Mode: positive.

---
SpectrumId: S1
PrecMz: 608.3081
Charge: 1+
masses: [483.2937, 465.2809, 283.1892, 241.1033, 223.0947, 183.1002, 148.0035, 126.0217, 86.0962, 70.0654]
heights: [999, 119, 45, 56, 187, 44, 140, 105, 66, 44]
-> Unassigned. Elutes at 3.8 min.

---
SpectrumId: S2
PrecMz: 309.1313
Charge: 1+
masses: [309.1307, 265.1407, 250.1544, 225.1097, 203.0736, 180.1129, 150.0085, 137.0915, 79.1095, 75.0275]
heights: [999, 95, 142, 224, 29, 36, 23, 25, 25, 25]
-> No confident match or formula. Elutes at 2.2 min.

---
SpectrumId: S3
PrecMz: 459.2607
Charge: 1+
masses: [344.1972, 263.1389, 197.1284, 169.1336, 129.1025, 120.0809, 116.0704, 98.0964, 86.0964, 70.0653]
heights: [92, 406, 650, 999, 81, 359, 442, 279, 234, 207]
ion: ["C19H26N3O3+", "C14H19N2O3+", "C10H17N2O2+", "C9H17N2O+", "C6H13N2O+", "C8H10N+", "C5H10NO2+", "C6H12N+", "C5H12N+", "C4H8N+"]
-> Ion C24H35N4O5+, likely [M+H]+ of C24H34N4O5; structure open. Elutes at 3.4 min.
Chance of each structure for C24H34N4O5 [M+H]+: CC(C)C(N)C(=O)N1CCCC1C(=O)NC(Cc1ccccc1)C(=O)N1CCCC1C(=O)O (in silico) 0.18; none of these 0.82

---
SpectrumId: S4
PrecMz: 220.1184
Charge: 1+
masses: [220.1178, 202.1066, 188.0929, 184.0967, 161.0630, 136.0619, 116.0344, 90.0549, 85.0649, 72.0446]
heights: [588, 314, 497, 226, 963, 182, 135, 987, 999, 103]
ion: ["C9H18NO5+ (precursor)", "C9H16NO4+ (H2O lost)", null, "C9H14NO3+ (2 H2O lost)", null, null, "C4H6NO3+", "C3H8NO2+", "C5H9O+", "C3H6NO+"]
-> Ion C9H18NO5+, likely [M+H]+ of C9H17NO5; structure open. Elutes at 0.6 min.
Chance of each structure for C9H17NO5 [M+H]+: pantothenic acid, CC(C)(CO)C(O)C(=O)NCCC(=O)O 0.19; 3-[(3,5-dihydroxy-3-methylpentanoyl)amino]propanoic acid, CC(O)(CCO)CC(=O)NCCC(=O)O 0.04; none of these 0.77

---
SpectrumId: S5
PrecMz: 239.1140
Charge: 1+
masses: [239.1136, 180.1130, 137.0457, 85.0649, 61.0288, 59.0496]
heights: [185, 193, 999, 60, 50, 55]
ion: ["C10H15N4O3+ (precursor)", "C9H14N3O+ (CHNO2 lost)", "C5H5N4O+", "C5H9O+", "C2H5O2+", "C3H7O+"]
-> Ion C10H15N4O3+, likely [M+H]+ of C10H14N4O3; structure open. Elutes at 0.7 min.
Chance of each structure for C10H14N4O3 [M+H]+: 9-[4-hydroxy-3-(hydroxymethyl)butyl]-1H-purin-6-one, O=c1[nH]cnc2c1ncn2CCC(CO)CO 0.11; 9-(4-hydroxy-3-methoxybutyl)-1H-purin-6-one, COC(CO)CCn1cnc2c(=O)[nH]cnc21 0.05; none of these 0.84

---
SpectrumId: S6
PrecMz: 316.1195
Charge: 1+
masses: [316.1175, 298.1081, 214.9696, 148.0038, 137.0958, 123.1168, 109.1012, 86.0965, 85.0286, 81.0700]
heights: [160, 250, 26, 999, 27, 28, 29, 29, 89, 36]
ion: ["C12H23NNaO5S+ (precursor)", "C12H21NNaO4S+ (H2O lost)", null, "C2H7NNaO3S+", null, null, null, null, "C4H5O2+", null]
-> Composition C12H23NNaO5S+; not identified further. Another ion of the same compound would help confirm this. Elutes at 2.5 min.

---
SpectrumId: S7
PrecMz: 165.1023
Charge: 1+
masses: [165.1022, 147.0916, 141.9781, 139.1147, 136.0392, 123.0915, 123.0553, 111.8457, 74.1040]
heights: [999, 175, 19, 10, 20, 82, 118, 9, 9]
ion: ["C9H13N2O+ (precursor)", "C9H11N2+ (H2O lost)", null, null, null, "C7H11N2+ (C2H2O lost)", "C6H7N2O+ (C3H6 lost)", null, null]
-> Ion C9H13N2O+, likely [M+H]+ of C9H12N2O; structure open. Elutes at 2.0 min.

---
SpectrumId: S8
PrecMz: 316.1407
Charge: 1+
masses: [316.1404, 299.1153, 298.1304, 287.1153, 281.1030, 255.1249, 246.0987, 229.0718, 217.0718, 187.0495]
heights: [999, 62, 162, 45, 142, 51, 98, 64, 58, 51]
ion: ["C15H18N5O3+ (precursor)", null, "C15H16N5O2+ (H2O lost)", null, "C15H13N4O2+ (H2O + NH3 lost)", "C14H15N4O+ (CH3NO2 lost)", "C11H12N5O2+ (C4H6O lost)", "C11H9N4O2+ (C4H9NO lost)", "C10H9N4O2+ (C5H9NO lost)", "C10H7N2O2+"]
-> Tentative composition C15H18N5O3+. Elutes at 2.4 min.

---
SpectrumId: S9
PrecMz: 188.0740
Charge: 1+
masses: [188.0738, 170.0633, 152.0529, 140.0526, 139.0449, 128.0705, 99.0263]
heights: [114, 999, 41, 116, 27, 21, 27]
ion: ["C8H14NO2S+ (precursor)", "C8H12NOS+ (H2O lost)", "C8H10NS+ (2 H2O lost)", "C7H10NS+ (CH4O2 lost)", null, null, null]
-> Ion C8H14NO2S+, likely [M+H]+ of C8H13NO2S; structure open. Elutes at 0.7 min.

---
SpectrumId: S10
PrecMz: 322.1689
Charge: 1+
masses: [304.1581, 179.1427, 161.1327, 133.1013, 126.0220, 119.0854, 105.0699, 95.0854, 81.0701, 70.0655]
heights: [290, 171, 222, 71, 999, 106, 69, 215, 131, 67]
ion: ["C14H26NO4S+ (H2O lost)", "C12H19O+", "C12H17+", null, "C2H8NO3S+", "C9H11+", "C8H9+", "C7H11+", "C6H9+", "C4H8N+"]
-> Ion C14H28NO5S+, likely [M+H]+ of C14H27NO5S; structure open. Class: Fatty Acyls. Elutes at 3.2 min.
Chance of each structure for C14H27NO5S [M+H]+: CC(=O)CCCCCCCCCC(=O)NCCS(=O)(=O)O (in silico) 0.17; none of these 0.83

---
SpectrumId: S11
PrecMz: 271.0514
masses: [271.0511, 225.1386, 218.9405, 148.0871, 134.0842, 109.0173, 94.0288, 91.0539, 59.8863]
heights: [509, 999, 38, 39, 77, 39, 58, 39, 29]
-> No confident match or formula. Elutes at 2.9 min.

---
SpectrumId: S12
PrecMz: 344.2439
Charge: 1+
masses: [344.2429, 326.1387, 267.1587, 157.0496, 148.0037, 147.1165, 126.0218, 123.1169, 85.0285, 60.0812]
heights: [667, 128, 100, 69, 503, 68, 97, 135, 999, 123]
ion: ["C18H34NO5+ (precursor)", null, "C15H23O4+ (C3H11NO lost)", "C7H9O4+", null, "C11H15+", null, null, "C4H5O2+", "C3H10N+"]
-> Level 3: CAR 11:1;O | C18H33NO5 | [M+H]+. Elutes at 3.3 min.

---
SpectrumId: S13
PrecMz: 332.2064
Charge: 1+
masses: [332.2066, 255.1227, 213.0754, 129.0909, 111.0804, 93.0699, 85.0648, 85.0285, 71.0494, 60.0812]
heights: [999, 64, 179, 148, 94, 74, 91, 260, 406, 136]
ion: ["C16H30NO6+ (precursor)", "C13H19O5+ (C3H11NO lost)", null, "C7H13O2+", "C7H11O+", "C7H9+", "C5H9O+", "C4H5O2+", "C4H7O+", "C3H10N+"]
-> [M+H]+ of CAR 9:1;O2, C16H29NO6 (rule-based lipid annotation). Elutes at 1.3 min.

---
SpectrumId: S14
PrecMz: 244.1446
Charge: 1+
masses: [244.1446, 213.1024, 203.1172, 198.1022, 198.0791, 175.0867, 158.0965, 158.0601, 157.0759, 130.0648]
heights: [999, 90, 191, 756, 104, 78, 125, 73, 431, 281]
ion: ["C14H18N3O+ (precursor)", "C13H13N2O+ (CH5N lost)", "C12H15N2O+ (C2H3N lost)", "C12H12N3+ (C2H6O lost)", "C12H10N2O+•", "C10H11N2O+ (C4H7N lost)", "C11H12N+ (C3H6N2O lost)", "C10H8NO+ (C4H10N2 lost)", "C10H9N2+ (C4H9NO lost)", "C9H8N+"]
-> Tentative composition C14H18N3O+. Elutes at 2.9 min.

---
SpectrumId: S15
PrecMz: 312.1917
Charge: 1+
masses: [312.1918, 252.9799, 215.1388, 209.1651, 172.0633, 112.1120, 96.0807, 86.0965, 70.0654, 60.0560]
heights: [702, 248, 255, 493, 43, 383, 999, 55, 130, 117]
ion: ["C15H26N3O4+ (precursor)", null, "C10H19N2O3+ (C5H7NO lost)", "C12H21N2O+", null, "C7H14N+", "C6H10N+", "C5H12N+", "C4H8N+", null]
-> Tentative composition C15H26N3O4+. Another ion of the same compound would help confirm this. Elutes at 1.9 min.

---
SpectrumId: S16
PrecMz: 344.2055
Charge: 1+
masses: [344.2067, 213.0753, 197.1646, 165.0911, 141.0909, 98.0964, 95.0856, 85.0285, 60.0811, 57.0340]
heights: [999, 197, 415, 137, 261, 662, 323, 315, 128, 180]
ion: ["C17H30NO6+ (precursor)", "C10H13O5+", null, "C10H13O2+", "C8H13O2+", "C6H12N+", "C7H11+", "C4H5O2+", "C3H10N+", "C3H5O+"]
-> acylcarnitine; CAR 10:2;O2; C17H29NO6; [M+H]+. Elutes at 2.3 min.

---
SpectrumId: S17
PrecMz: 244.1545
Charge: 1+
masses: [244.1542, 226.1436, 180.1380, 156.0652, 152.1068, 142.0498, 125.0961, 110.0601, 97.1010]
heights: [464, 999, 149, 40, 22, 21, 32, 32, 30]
ion: ["C12H22NO4+ (precursor)", "C12H20NO3+ (H2O lost)", "C11H18NO+ (CH2O2 + H2O lost)", null, null, null, null, null, null]
-> Composition C12H22NO4+; not identified further. Elutes at 3.6 min.

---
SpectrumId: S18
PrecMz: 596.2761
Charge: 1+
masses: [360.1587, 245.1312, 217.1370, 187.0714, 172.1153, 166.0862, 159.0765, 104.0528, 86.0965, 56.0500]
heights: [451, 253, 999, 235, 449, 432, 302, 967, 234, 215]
ion: ["C15H26N3O5S+", "C11H21N2O2S+", "C10H21N2OS+", "C7H11N2O4+", "C9H18NS+", "C9H12NO2+", "C6H11N2O3+", "C4H10NS+", "C5H12N+", "C3H6N+"]
-> Ion C27H42N5O8S+, likely [M+H]+ of C27H41N5O8S; structure open. Class: Carboxylic acids and derivatives. Elutes at 3.3 min.
Chance of each structure for C27H41N5O8S [M+H]+: CSCCC(N)C(=O)NC(CC(C)C)C(=O)NC(CC(=O)O)C(=O)NC(C)C(=O)NC(Cc1ccccc1)C(=O)O (in silico) 0.19; none of these 0.81

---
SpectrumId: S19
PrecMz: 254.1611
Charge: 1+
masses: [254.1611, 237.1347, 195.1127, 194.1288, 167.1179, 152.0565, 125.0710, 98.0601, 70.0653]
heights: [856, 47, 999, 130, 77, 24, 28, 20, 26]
ion: ["C11H20N5O2+ (precursor)", "C11H17N4O2+ (NH3 lost)", "C10H15N2O2+ (CH5N3 lost)", "C10H16N3O+ (CH4N2O lost)", "C9H15N2O+ (C2H5N3O lost)", null, null, null, null]
-> Ion C11H20N5O2+, likely [M+H]+ of C11H19N5O2; structure open. Elutes at 0.4 min.
Chance of each structure for C11H19N5O2 [M+H]+: Verpacamide A, NC(N)=NCCCC1NC(=O)C2CCCN2C1=O 0.59; none of these 0.41

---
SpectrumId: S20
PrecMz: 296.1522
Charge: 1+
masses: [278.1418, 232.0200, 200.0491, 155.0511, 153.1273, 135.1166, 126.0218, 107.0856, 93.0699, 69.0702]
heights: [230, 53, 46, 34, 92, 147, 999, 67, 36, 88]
ion: ["C12H24NO4S+ (H2O lost)", null, null, null, "C10H17O+", null, "C2H8NO3S+", "C8H11+", null, "C5H9+"]
-> Ion C12H26NO5S+, likely [M+H]+ of C12H25NO5S; structure open. Class: Fatty Acyls. Elutes at 2.7 min.

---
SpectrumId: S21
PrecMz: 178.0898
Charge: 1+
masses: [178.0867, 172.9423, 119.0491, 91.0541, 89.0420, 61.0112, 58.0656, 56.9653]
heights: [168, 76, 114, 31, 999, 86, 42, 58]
ion: [null, null, null, null, "C4H9S+ (C3H7NO2 lost)", "C2H5S+", "C3H8N+", null]
-> Composition C7H16NO2S+; not identified further. Elutes at 0.5 min.

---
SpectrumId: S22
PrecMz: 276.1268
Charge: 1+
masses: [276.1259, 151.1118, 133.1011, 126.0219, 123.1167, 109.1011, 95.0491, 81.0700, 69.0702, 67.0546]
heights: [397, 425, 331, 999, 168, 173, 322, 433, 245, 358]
ion: ["C12H22NO4S+ (precursor)", "C10H15O+", null, "C2H8NO3S+", null, "C8H13+", "C6H7O+", "C6H9+", "C5H9+", "C5H7+"]
-> Composition C12H22NO4S+; not identified further. Elutes at 2.5 min.

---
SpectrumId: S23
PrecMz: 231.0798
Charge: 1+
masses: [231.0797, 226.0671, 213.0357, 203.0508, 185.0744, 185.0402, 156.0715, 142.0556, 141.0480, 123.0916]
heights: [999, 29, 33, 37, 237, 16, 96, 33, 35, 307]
ion: ["C9H15N2O3S+ (precursor)", null, null, null, "C8H13N2OS+ (CH2O2 lost)", null, null, null, "C6H9N2S+ (C3H6O3 lost)", "C7H11N2+"]
-> Ion C9H15N2O3S+, likely [M+H]+ of C9H14N2O3S; structure open. Elutes at 0.4 min.
Chance of each structure for C9H14N2O3S [M+H]+: reticulatin A, CSc1c(CC(O)C(=O)[O-])[n+](C)cn1C 0.39; reticulatin B, COC(C(=O)[O-])c1c(SC)n(C)c[n+]1C 0.06; Cc1nc(N(C)C)sc1CC(O)C(=O)O 0.05; none of these 0.50

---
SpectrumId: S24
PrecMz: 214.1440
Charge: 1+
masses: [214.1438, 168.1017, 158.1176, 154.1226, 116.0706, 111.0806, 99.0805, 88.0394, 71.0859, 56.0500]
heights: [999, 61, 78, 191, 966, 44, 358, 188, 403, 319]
ion: ["C11H20NO3+ (precursor)", "C9H14NO2+ (C2H6O lost)", "C8H16NO2+ (C3H4O lost)", "C9H16NO+ (C2H4O2 lost)", "C5H10NO2+ (C6H10O lost)", "C7H11O+", "C6H11O+", "C3H6NO2+", "C5H11+", "C3H6N+"]
-> Composition C11H20NO3+; not identified further. Elutes at 3.1 min.

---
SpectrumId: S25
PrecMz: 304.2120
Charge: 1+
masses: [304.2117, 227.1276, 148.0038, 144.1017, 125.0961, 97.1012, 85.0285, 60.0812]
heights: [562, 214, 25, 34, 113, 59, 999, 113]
ion: ["C15H30NO5+ (precursor)", "C12H19O4+ (C3H11NO lost)", null, null, "C8H13O+", "C7H13+", "C4H5O2+", "C3H10N+"]
-> Level 3: CAR 8:0;O | C15H29NO5 | [M+H]+. The places of the oxygens and of any double bond are not determined. Elutes at 2.2 min.

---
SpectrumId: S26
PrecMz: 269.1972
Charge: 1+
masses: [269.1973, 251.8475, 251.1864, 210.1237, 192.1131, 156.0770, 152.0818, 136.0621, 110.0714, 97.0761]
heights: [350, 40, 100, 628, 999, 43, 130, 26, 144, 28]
ion: ["C13H25N4O2+ (precursor)", null, "C13H23N4O+ (H2O lost)", "C10H16N3O2+ (C3H9N lost)", "C10H14N3O+ (C3H11NO lost)", "C6H10N3O2+", "C7H10N3O+", null, "C5H8N3+", null]
-> Tentative composition C13H25N4O2+. Elutes at 0.5 min.

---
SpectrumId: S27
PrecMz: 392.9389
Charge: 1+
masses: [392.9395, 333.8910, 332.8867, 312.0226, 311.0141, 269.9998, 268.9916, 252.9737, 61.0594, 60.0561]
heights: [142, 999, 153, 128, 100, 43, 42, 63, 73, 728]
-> Not annotated. Elutes at 2.7 min.

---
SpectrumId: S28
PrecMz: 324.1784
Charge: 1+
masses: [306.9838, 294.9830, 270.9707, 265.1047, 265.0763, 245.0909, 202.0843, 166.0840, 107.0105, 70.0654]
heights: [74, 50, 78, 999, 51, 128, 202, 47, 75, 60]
ion: [null, null, null, "C12H18NaO5+ (C3H9N lost)", null, null, null, "C7H13NNaO2+", "C4H4NaO2+", "C4H8N+"]
-> Composition C15H27NNaO5+; not identified further. Another ion of the same compound would help confirm this. Elutes at 2.5 min.

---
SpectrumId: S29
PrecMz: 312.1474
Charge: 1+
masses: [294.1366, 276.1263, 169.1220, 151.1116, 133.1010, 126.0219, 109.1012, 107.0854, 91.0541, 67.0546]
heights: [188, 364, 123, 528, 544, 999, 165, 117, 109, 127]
ion: ["C12H24NO5S+ (H2O lost)", "C12H22NO4S+ (2 H2O lost)", "C10H17O2+", "C10H15O+", null, "C2H8NO3S+", "C8H13+", "C8H11+", "C7H7+", "C5H7+"]
-> Ion C12H26NO6S+, likely [M+H]+ of C12H25NO6S; structure open. Class: Fatty Acyls. Elutes at 0.8 min.

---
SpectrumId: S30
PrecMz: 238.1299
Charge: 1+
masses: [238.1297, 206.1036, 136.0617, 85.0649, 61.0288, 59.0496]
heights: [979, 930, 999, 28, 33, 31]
ion: ["C10H16N5O2+ (precursor)", "C9H12N5O+ (CH4O lost)", "C5H6N5+", null, null, null]
-> Ion C10H16N5O2+, likely [M+H]+ of C10H15N5O2; structure open. Elutes at 0.5 min.

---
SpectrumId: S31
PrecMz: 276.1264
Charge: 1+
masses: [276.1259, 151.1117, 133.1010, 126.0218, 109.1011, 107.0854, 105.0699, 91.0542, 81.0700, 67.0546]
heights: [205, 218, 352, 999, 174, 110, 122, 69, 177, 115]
ion: ["C12H22NO4S+ (precursor)", "C10H15O+", null, "C2H8NO3S+", "C8H13+", "C8H11+", "C8H9+", "C7H7+", "C6H9+", "C5H7+"]
-> Composition C12H22NO4S+; not identified further. Possibly an in-source product of S29. Elutes at 0.8 min.

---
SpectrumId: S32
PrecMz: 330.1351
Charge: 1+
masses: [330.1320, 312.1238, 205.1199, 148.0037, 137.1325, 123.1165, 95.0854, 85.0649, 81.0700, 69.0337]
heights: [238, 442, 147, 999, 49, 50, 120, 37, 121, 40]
ion: ["C13H25NNaO5S+ (precursor)", "C13H23NNaO4S+ (H2O lost)", "C11H18NaO2+", null, "C10H17+", null, "C7H11+", null, "C6H9+", null]
-> Ion C13H25NNaO5S+, likely [M+Na]+ of C13H25NO5S; structure open. Elutes at 2.8 min.

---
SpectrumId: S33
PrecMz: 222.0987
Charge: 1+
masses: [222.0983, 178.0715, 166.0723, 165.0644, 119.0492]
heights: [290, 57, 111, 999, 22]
ion: ["C9H12N5O2+ (precursor)", "C7H8N5O+ (C2H4O lost)", "C6H8N5O+ (C3H4O lost)", "C6H7N5O+•", null]
-> Ion C9H12N5O2+, likely [M+H]+ of C9H11N5O2; structure open. Class: Pteridines and derivatives. Elutes at 1.3 min.
Chance of each structure: Isosepiapterin, CCC(=O)C1=Nc2c([nH]c(N)nc2=O)NC1 as [M+H]+ 0.30; Dihydrobiopterin, CC(O)C(O)C1=Nc2c([nH]c(N)nc2=O)NC1 as [M+H-H2O]+ 0.07; none of these 0.63

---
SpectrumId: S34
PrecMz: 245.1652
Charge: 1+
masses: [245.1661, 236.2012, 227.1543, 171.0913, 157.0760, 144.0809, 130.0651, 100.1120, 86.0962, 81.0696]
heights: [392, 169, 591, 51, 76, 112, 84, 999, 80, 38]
ion: ["C15H21N2O+ (precursor)", null, "C15H19N2+ (H2O lost)", "C11H11N2+ (C4H10O lost)", "C10H9N2+ (C5H12O lost)", "C10H10N+", "C9H8N+", "C6H14N+", "C5H12N+", null]
-> Composition C15H21N2O+; not identified further. Elutes at 3.5 min.

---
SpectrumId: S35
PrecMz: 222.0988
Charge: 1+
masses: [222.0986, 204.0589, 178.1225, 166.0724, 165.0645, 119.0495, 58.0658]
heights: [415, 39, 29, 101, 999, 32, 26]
ion: ["C9H12N5O2+ (precursor)", null, null, "C6H8N5O+ (C3H4O lost)", "C6H7N5O+•", null, null]
-> Ion C9H12N5O2+, likely [M+H]+ of C9H11N5O2; structure open. Class: Pteridines and derivatives. Elutes at 2.1 min.
Chance of each structure: Isosepiapterin, CCC(=O)C1=Nc2c([nH]c(N)nc2=O)NC1 as [M+H]+ 0.30; Dihydrobiopterin, CC(O)C(O)C1=Nc2c([nH]c(N)nc2=O)NC1 as [M+H-H2O]+ 0.07; none of these 0.63

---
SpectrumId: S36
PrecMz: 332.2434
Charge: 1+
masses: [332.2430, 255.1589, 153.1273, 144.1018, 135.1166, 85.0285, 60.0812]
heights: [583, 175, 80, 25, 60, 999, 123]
ion: ["C17H34NO5+ (precursor)", "C14H23O4+ (C3H11NO lost)", "C10H17O+", null, null, "C4H5O2+", "C3H10N+"]
-> [M+H]+ of CAR 10:0;O, C17H33NO5 (rule-based lipid annotation). Only the carbons, unsaturation and extra oxygens of the chain are known. Elutes at 3.2 min.

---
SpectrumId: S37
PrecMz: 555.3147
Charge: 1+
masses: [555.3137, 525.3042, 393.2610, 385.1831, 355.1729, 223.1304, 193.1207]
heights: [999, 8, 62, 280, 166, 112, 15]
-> No annotation. Elutes at 3.5 min.

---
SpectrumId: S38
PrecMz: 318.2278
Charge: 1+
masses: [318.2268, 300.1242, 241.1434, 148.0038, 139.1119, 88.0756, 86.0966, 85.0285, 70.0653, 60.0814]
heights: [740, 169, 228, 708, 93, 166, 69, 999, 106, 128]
ion: ["C16H32NO5+ (precursor)", null, "C13H21O4+ (C3H11NO lost)", null, "C9H15O+", "C4H10NO+", "C5H12N+", "C4H5O2+", "C4H8N+", "C3H10N+"]
-> Level 3: CAR 9:0;O | C16H31NO5 | [M+H]+. Only the carbons, unsaturation and extra oxygens of the chain are known. Elutes at 2.8 min.

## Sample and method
Source given for the study: environmental samples
Instrument: Q Exactive
Run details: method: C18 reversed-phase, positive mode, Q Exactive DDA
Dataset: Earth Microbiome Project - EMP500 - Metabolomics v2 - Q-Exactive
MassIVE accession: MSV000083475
